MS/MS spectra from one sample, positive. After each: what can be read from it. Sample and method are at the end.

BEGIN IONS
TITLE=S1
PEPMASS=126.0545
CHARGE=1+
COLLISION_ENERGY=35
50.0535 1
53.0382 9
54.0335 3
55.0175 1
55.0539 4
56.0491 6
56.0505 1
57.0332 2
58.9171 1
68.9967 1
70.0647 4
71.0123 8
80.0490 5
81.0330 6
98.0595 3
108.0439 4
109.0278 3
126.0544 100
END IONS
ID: The ion is C6H8NO2+. May be an in-source fragment. Confidence 1.00. RT 2.3 min.
Peak assignments: 53.0382 C4H5+ loss of C2H3NO2; 54.0335 C3H4N+ loss of C3H4O2; 55.0175 C3H3O+ loss of C3H5NO; 55.0539 C4H7+ loss of C2HNO2; 56.0491 C3H6N+ loss of C3H2O2; 57.0332 C3H5O+ loss of C3H3NO; 68.9967 C3HO2+ loss of C3H7N; 70.0647 C4H8N+ loss of C2O2; 71.0123 C3H3O2+ loss of C3H5N; 80.0490 C5H6N+ loss of CH2O2; 81.0330 C5H5O+ loss of CH3NO; 98.0595 C5H8NO+ loss of CO; 108.0439 C6H6NO+ loss of H2O; 109.0278 C6H5O2+ loss of NH3; 126.0544 C6H8NO2+ (precursor)

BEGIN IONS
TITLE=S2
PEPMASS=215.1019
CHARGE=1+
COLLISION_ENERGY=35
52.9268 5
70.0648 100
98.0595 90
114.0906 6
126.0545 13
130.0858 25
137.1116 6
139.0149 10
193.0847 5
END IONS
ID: Ion C9H15N2O4+, likely [M+H]+ of C9H14N2O4; structure open. Confidence 0.97. RT 2.4 min.
Chance of each structure for C9H14N2O4 [M+H]+: 0.19 CC(NC(=O)C1CCCN1C=O)C(=O)O (in silico); 0.81 something else
Peak assignments: 70.0648 C4H8N+; 98.0595 C5H8NO+; 114.0906 C6H12NO+; 126.0545 C6H8NO2+ loss of C3H7NO2; 130.0858 C6H12NO2+ loss of C3H3NO2

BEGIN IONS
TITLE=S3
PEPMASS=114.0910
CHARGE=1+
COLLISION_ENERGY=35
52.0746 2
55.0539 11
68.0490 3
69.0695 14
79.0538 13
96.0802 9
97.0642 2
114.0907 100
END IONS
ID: The ion is C6H12NO+. Confidence 1.00. RT 2.4 min.
Peak assignments: 55.0539 C4H7+ loss of C2H5NO; 68.0490 C4H6N+ loss of C2H6O; 69.0695 C5H9+ loss of CH3NO; 79.0538 C6H7+ loss of H2O + NH3; 96.0802 C6H10N+ loss of H2O; 97.0642 C6H9O+ loss of NH3; 114.0907 C6H12NO+ (precursor)

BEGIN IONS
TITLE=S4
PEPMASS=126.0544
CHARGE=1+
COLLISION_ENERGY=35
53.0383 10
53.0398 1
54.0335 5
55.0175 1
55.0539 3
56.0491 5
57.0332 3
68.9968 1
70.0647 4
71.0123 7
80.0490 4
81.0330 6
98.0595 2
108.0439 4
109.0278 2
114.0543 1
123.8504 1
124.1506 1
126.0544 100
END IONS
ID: The ion is C6H8NO2+. May be an in-source fragment. Confidence 1.00. RT 2.4 min.
Peak assignments: 53.0383 C4H5+ loss of C2H3NO2; 54.0335 C3H4N+ loss of C3H4O2; 55.0175 C3H3O+ loss of C3H5NO; 55.0539 C4H7+ loss of C2HNO2; 56.0491 C3H6N+ loss of C3H2O2; 57.0332 C3H5O+ loss of C3H3NO; 68.9968 C3HO2+ loss of C3H7N; 70.0647 C4H8N+ loss of C2O2; 71.0123 C3H3O2+ loss of C3H5N; 80.0490 C5H6N+ loss of CH2O2; 81.0330 C5H5O+ loss of CH3NO; 98.0595 C5H8NO+ loss of CO; 108.0439 C6H6NO+ loss of H2O; 109.0278 C6H5O2+ loss of NH3; 126.0544 C6H8NO2+ (precursor)

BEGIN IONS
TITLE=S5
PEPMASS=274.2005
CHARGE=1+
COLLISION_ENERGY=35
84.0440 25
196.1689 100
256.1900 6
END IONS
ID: Ion C14H28NO4+, likely [M+H]+ of C14H27NO4; structure open. Confidence 0.75. RT 2.4 min.
Peak assignments: 84.0440 C4H6NO+; 196.1689 C12H22NO+ loss of C2H6O3; 256.1900 C14H26NO3+ loss of H2O

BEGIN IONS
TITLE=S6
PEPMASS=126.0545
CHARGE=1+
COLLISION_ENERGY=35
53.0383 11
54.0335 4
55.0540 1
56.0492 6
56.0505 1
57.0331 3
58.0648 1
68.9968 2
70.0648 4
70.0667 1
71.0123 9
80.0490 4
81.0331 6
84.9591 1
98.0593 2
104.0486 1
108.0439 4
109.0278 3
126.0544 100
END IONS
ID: Ion C6H8NO2+, likely [M+H]+ of C6H7NO2; structure open. Confidence 0.99. RT 2.5 min.
Chance of each structure for C6H7NO2 [M+H]+: 0.06 2-methyl-4H-1,4-oxazepin-5-one, CC1=CNC(=O)C=CO1; 0.04 Cc1occc(=O)c1N (in silico); 0.03 Cc1c(N)occc1=O (in silico); 0.87 something else
Peak assignments: 53.0383 C4H5+ loss of C2H3NO2; 54.0335 C3H4N+ loss of C3H4O2; 55.0540 C4H7+ loss of C2HNO2; 56.0492 C3H6N+ loss of C3H2O2; 57.0331 C3H5O+ loss of C3H3NO; 68.9968 C3HO2+ loss of C3H7N; 70.0648 C4H8N+ loss of C2O2; 71.0123 C3H3O2+ loss of C3H5N; 80.0490 C5H6N+ loss of CH2O2; 81.0331 C5H5O+ loss of CH3NO; 98.0593 C5H8NO+ loss of CO; 108.0439 C6H6NO+ loss of H2O; 109.0278 C6H5O2+ loss of NH3; 126.0544 C6H8NO2+ (precursor)

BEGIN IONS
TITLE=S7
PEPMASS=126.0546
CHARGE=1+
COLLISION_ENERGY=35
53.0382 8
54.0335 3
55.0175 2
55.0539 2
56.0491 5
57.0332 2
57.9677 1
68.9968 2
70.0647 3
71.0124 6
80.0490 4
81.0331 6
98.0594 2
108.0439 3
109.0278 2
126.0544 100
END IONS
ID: Ion C6H8NO2+, likely [M+H]+ of C6H7NO2; structure open. Confidence 0.99. RT 2.5 min.
Chance of each structure for C6H7NO2 [M+H]+: 0.06 2-methyl-4H-1,4-oxazepin-5-one, CC1=CNC(=O)C=CO1; 0.04 Cc1occc(=O)c1N (in silico); 0.03 Cc1c(N)occc1=O (in silico); 0.87 something else
Peak assignments: 53.0382 C4H5+ loss of C2H3NO2; 54.0335 C3H4N+ loss of C3H4O2; 55.0175 C3H3O+ loss of C3H5NO; 55.0539 C4H7+ loss of C2HNO2; 56.0491 C3H6N+ loss of C3H2O2; 57.0332 C3H5O+ loss of C3H3NO; 68.9968 C3HO2+ loss of C3H7N; 70.0647 C4H8N+ loss of C2O2; 71.0124 C3H3O2+ loss of C3H5N; 80.0490 C5H6N+ loss of CH2O2; 81.0331 C5H5O+ loss of CH3NO; 98.0594 C5H8NO+ loss of CO; 108.0439 C6H6NO+ loss of H2O; 109.0278 C6H5O2+ loss of NH3; 126.0544 C6H8NO2+ (precursor)

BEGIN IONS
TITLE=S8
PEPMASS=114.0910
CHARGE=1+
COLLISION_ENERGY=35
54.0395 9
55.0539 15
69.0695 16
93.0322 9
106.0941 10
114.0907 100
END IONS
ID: The ion is C6H12NO+. Confidence 1.00. RT 2.5 min.
Peak assignments: 55.0539 C4H7+ loss of C2H5NO; 69.0695 C5H9+ loss of CH3NO; 114.0907 C6H12NO+ (precursor)

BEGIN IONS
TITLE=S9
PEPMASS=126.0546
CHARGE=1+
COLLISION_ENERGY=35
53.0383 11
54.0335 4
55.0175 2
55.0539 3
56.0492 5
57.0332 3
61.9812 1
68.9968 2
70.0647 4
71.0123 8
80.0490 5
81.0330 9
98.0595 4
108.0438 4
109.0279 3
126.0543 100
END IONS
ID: The ion is C6H8NO2+. Confidence 1.00. RT 2.6 min.
Peak assignments: 53.0383 C4H5+ loss of C2H3NO2; 54.0335 C3H4N+ loss of C3H4O2; 55.0175 C3H3O+ loss of C3H5NO; 55.0539 C4H7+ loss of C2HNO2; 56.0492 C3H6N+ loss of C3H2O2; 57.0332 C3H5O+ loss of C3H3NO; 68.9968 C3HO2+ loss of C3H7N; 70.0647 C4H8N+ loss of C2O2; 71.0123 C3H3O2+ loss of C3H5N; 80.0490 C5H6N+ loss of CH2O2; 81.0330 C5H5O+ loss of CH3NO; 98.0595 C5H8NO+ loss of CO; 108.0438 C6H6NO+ loss of H2O; 109.0279 C6H5O2+ loss of NH3; 126.0543 C6H8NO2+ (precursor)

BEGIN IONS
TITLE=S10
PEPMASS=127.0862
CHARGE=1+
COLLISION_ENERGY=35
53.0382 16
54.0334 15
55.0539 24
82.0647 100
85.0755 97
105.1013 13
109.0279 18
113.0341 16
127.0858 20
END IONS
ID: The ion is C6H11N2O+. Confidence 1.00. RT 2.6 min.
Peak assignments: 53.0382 C4H5+ loss of C2H6N2O; 54.0334 C3H4N+ loss of C3H7NO; 55.0539 C4H7+ loss of C2H4N2O; 82.0647 C5H8N+ loss of CH3NO; 85.0755 C4H9N2+ loss of C2H2O; 127.0858 C6H11N2O+ (precursor)

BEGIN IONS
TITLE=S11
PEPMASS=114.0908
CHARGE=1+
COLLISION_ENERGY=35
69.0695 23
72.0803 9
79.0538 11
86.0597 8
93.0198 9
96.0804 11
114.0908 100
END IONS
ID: The ion is C6H12NO+. Confidence 1.00. RT 2.6 min.
Peak assignments: 69.0695 C5H9+ loss of CH3NO; 72.0803 C4H10N+ loss of C2H2O; 79.0538 C6H7+ loss of H2O + NH3; 86.0597 C4H8NO+ loss of C2H4; 96.0804 C6H10N+ loss of H2O; 114.0908 C6H12NO+ (precursor)

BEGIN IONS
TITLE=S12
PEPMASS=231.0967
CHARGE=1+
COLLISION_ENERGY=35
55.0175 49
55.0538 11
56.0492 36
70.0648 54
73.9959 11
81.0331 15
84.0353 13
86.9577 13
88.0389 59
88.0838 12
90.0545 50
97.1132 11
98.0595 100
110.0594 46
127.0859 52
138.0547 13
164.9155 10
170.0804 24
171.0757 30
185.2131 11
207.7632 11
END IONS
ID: The ion is C9H15N2O5+. Confidence 0.99. RT 2.6 min.
Peak assignments: 55.0175 C3H3O+; 55.0538 C4H7+; 56.0492 C3H6N+; 70.0648 C4H8N+; 81.0331 C5H5O+; 88.0389 C3H6NO2+; 90.0545 C3H8NO2+; 98.0595 C5H8NO+; 110.0594 C6H8NO+; 127.0859 C6H11N2O+; 138.0547 C7H8NO2+ loss of C2H7NO3; 170.0804 C8H12NO3+ loss of CH3NO2; 171.0757 C7H11N2O3+ loss of C2H4O2

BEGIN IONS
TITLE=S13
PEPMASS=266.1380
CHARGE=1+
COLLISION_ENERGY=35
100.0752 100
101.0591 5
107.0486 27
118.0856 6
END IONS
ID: The ion is C14H20NO4+. Confidence 1.00. RT 2.6 min.
Peak assignments: 100.0752 C5H10NO+; 101.0591 C5H9O2+; 107.0486 C7H7O+; 118.0856 C5H12NO2+

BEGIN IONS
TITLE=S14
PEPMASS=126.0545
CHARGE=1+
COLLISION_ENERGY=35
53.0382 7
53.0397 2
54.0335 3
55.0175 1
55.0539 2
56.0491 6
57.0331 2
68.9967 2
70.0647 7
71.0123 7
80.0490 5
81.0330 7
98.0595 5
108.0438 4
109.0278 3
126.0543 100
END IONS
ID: The ion is C6H8NO2+. Confidence 1.00. RT 2.6 min.
Peak assignments: 53.0382 C4H5+ loss of C2H3NO2; 54.0335 C3H4N+ loss of C3H4O2; 55.0175 C3H3O+ loss of C3H5NO; 55.0539 C4H7+ loss of C2HNO2; 56.0491 C3H6N+ loss of C3H2O2; 57.0331 C3H5O+ loss of C3H3NO; 68.9967 C3HO2+ loss of C3H7N; 70.0647 C4H8N+ loss of C2O2; 71.0123 C3H3O2+ loss of C3H5N; 80.0490 C5H6N+ loss of CH2O2; 81.0330 C5H5O+ loss of CH3NO; 98.0595 C5H8NO+ loss of CO; 108.0438 C6H6NO+ loss of H2O; 109.0278 C6H5O2+ loss of NH3; 126.0543 C6H8NO2+ (precursor)

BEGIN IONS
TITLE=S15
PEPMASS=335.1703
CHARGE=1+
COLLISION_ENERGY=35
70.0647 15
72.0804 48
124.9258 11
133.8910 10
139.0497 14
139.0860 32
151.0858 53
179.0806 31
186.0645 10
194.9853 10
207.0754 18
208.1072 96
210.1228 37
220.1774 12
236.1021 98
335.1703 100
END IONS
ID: Ion C16H23N4O4+, likely [M+H]+ of C16H22N4O4; structure open. Confidence 0.93. RT 2.7 min.
Peak assignments: 70.0647 C4H8N+; 72.0804 C4H10N+; 139.0497 C6H7N2O2+; 139.0860 C7H11N2O+; 151.0858 C8H11N2O+; 179.0806 C9H11N2O2+; 186.0645 C10H8N3O+; 207.0754 C10H11N2O3+; 208.1072 C10H14N3O2+; 210.1228 C10H16N3O2+; 236.1021 C11H14N3O3+ loss of C5H9NO; 335.1703 C16H23N4O4+ (precursor)

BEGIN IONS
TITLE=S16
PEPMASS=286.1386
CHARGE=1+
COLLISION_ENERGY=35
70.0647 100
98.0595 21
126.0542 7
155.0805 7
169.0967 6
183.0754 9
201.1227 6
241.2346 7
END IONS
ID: Ion C12H20N3O5+, likely [M+H]+ of C12H19N3O5; structure open. Confidence 0.93. RT 2.7 min.
Chance of each structure for C12H19N3O5 [M+H]+: 0.22 CC(NC(=O)C(C)NC(=O)C1CCCN1C=O)C(=O)O (in silico); 0.78 something else
Peak assignments: 70.0647 C4H8N+; 98.0595 C5H8NO+; 126.0542 C6H8NO2+; 155.0805 C7H11N2O2+; 169.0967 C8H13N2O2+; 183.0754 C8H11N2O3+; 201.1227 C9H17N2O3+ loss of C3H3NO2

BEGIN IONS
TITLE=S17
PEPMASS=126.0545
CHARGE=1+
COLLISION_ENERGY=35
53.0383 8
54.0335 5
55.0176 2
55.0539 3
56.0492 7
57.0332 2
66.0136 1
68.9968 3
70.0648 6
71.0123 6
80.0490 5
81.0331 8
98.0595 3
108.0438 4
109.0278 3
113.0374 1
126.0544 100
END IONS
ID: The ion is C6H8NO2+. Confidence 1.00. RT 2.7 min.
Peak assignments: 53.0383 C4H5+ loss of C2H3NO2; 54.0335 C3H4N+ loss of C3H4O2; 55.0176 C3H3O+ loss of C3H5NO; 55.0539 C4H7+ loss of C2HNO2; 56.0492 C3H6N+ loss of C3H2O2; 57.0332 C3H5O+ loss of C3H3NO; 68.9968 C3HO2+ loss of C3H7N; 70.0648 C4H8N+ loss of C2O2; 71.0123 C3H3O2+ loss of C3H5N; 80.0490 C5H6N+ loss of CH2O2; 81.0331 C5H5O+ loss of CH3NO; 98.0595 C5H8NO+ loss of CO; 108.0438 C6H6NO+ loss of H2O; 109.0278 C6H5O2+ loss of NH3; 126.0544 C6H8NO2+ (precursor)

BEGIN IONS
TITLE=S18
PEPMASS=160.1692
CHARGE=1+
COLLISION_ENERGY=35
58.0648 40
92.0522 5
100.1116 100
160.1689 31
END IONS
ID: Ion C9H22NO+, likely [M+H]+ of C9H21NO; structure open. Confidence 0.98. RT 2.7 min.
Chance of each structure for C9H21NO [M+H]+: 0.15 4-[butyl(methyl)amino]butan-2-ol, CCCCN(C)CCC(C)O (in silico); 0.85 something else
Peak assignments: 58.0648 C3H8N+; 100.1116 C6H14N+ loss of C3H8O; 160.1689 C9H22NO+ (precursor)

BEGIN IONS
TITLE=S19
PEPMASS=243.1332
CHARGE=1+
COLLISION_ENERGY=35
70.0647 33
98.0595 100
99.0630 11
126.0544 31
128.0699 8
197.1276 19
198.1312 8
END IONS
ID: Ion C11H19N2O4+, likely [M+H]+ of C11H18N2O4; structure open. Class: Carboxylic acids and derivatives. Confidence 0.99. RT 2.7 min.
Chance of each structure for C11H18N2O4 [M+H]+: 0.08 CC(C)C(NC(=O)CN1CCCC1=O)C(=O)O; 0.05 CC(C)C(NC(=O)C1CCCN1C=O)C(=O)O (in silico); 0.87 something else
Peak assignments: 70.0647 C4H8N+; 98.0595 C5H8NO+; 126.0544 C6H8NO2+; 128.0699 C6H10NO2+; 197.1276 C10H17N2O2+ loss of CH2O2

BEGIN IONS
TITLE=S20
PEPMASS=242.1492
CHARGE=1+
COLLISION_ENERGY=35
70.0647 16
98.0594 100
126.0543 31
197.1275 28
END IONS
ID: Ion C11H20N3O3+, likely [M+H]+ of C11H19N3O3; structure open. Confidence 0.85. RT 2.7 min.
Chance of each structure for C11H19N3O3 [M+H]+: 0.10 CC(C)C(NC(=O)C1CCCN1C=O)C(N)=O (in silico); 0.07 CC(C)C(NC(=O)CN1CCCC1=O)C(N)=O (in silico); 0.83 something else
Peak assignments: 70.0647 C4H8N+; 98.0594 C5H8NO+; 126.0543 C6H8NO2+; 197.1275 C10H17N2O2+ loss of CH3NO

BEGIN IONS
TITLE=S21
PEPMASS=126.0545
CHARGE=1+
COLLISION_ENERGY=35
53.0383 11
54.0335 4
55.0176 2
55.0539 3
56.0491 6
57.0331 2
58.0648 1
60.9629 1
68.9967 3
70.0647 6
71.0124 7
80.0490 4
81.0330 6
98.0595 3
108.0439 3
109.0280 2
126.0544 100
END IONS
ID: The ion is C6H8NO2+. Confidence 1.00. RT 2.7 min.
Peak assignments: 53.0383 C4H5+ loss of C2H3NO2; 54.0335 C3H4N+ loss of C3H4O2; 55.0176 C3H3O+ loss of C3H5NO; 55.0539 C4H7+ loss of C2HNO2; 56.0491 C3H6N+ loss of C3H2O2; 57.0331 C3H5O+ loss of C3H3NO; 68.9967 C3HO2+ loss of C3H7N; 70.0647 C4H8N+ loss of C2O2; 71.0124 C3H3O2+ loss of C3H5N; 80.0490 C5H6N+ loss of CH2O2; 81.0330 C5H5O+ loss of CH3NO; 98.0595 C5H8NO+ loss of CO; 108.0439 C6H6NO+ loss of H2O; 109.0280 C6H5O2+ loss of NH3; 126.0544 C6H8NO2+ (precursor)

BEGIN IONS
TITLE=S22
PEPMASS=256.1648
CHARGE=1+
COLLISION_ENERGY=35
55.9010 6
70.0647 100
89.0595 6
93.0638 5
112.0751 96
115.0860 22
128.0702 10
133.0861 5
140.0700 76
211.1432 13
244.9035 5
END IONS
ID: Ion C12H22N3O3+, likely [M+H]+ of C12H21N3O3; structure open. Class: Carboxylic acids and derivatives. Confidence 0.96. RT 2.7 min.
Peak assignments: 70.0647 C4H8N+; 112.0751 C6H10NO+; 115.0860 C5H11N2O+; 128.0702 C6H10NO2+; 140.0700 C7H10NO2+; 211.1432 C11H19N2O2+ loss of CH3NO

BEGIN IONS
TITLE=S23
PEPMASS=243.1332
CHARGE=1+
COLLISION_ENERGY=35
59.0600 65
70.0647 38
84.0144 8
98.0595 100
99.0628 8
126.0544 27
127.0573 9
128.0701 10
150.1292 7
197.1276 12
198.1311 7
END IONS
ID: Ion C11H19N2O4+, likely [M+H]+ of C11H18N2O4; structure open. Confidence 0.92. RT 2.7 min.
Chance of each structure for C11H18N2O4 [M+H]+: 0.08 CC(C)C(NC(=O)C1CCCN1C=O)C(=O)O (in silico); 0.05 CC(C)C(NC(=O)CN1CCCC1=O)C(=O)O; 0.87 something else
Peak assignments: 59.0600 C2H7N2+; 70.0647 C4H8N+; 98.0595 C5H8NO+; 126.0544 C6H8NO2+; 128.0701 C6H10NO2+; 197.1276 C10H17N2O2+ loss of CH2O2

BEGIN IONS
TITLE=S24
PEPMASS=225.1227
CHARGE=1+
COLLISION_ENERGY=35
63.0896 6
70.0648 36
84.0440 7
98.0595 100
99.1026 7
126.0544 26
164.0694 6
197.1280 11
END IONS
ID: The ion is C11H17N2O3+. Confidence 0.99. RT 2.8 min.
Peak assignments: 70.0648 C4H8N+; 84.0440 C4H6NO+; 98.0595 C5H8NO+; 126.0544 C6H8NO2+ loss of C5H9NO; 164.0694 C9H10NO2+ loss of C2H7NO; 197.1280 C10H17N2O2+ loss of CO

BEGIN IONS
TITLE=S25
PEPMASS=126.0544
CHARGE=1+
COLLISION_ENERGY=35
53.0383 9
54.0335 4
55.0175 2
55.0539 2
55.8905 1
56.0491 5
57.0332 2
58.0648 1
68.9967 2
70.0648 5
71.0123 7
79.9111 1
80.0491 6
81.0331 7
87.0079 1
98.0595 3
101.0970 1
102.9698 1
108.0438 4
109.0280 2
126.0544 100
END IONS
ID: The ion is C6H8NO2+. Confidence 1.00. RT 2.8 min.
Peak assignments: 53.0383 C4H5+ loss of C2H3NO2; 54.0335 C3H4N+ loss of C3H4O2; 55.0175 C3H3O+ loss of C3H5NO; 55.0539 C4H7+ loss of C2HNO2; 56.0491 C3H6N+ loss of C3H2O2; 57.0332 C3H5O+ loss of C3H3NO; 68.9967 C3HO2+ loss of C3H7N; 70.0648 C4H8N+ loss of C2O2; 71.0123 C3H3O2+ loss of C3H5N; 80.0491 C5H6N+ loss of CH2O2; 81.0331 C5H5O+ loss of CH3NO; 98.0595 C5H8NO+ loss of CO; 108.0438 C6H6NO+ loss of H2O; 109.0280 C6H5O2+ loss of NH3; 126.0544 C6H8NO2+ (precursor)

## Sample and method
Source: Homo sapiens
Instrument: Obitrap ID-X Tribrid
Study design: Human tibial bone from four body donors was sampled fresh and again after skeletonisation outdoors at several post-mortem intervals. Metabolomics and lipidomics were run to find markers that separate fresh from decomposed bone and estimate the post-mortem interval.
Sample metadata: material: tibial bone; decomposition stage: Skeletonised; clinical group: deceased body donor; time: 790 days post-mortem; method: HILIC, positive ESI, metabolomics
Title: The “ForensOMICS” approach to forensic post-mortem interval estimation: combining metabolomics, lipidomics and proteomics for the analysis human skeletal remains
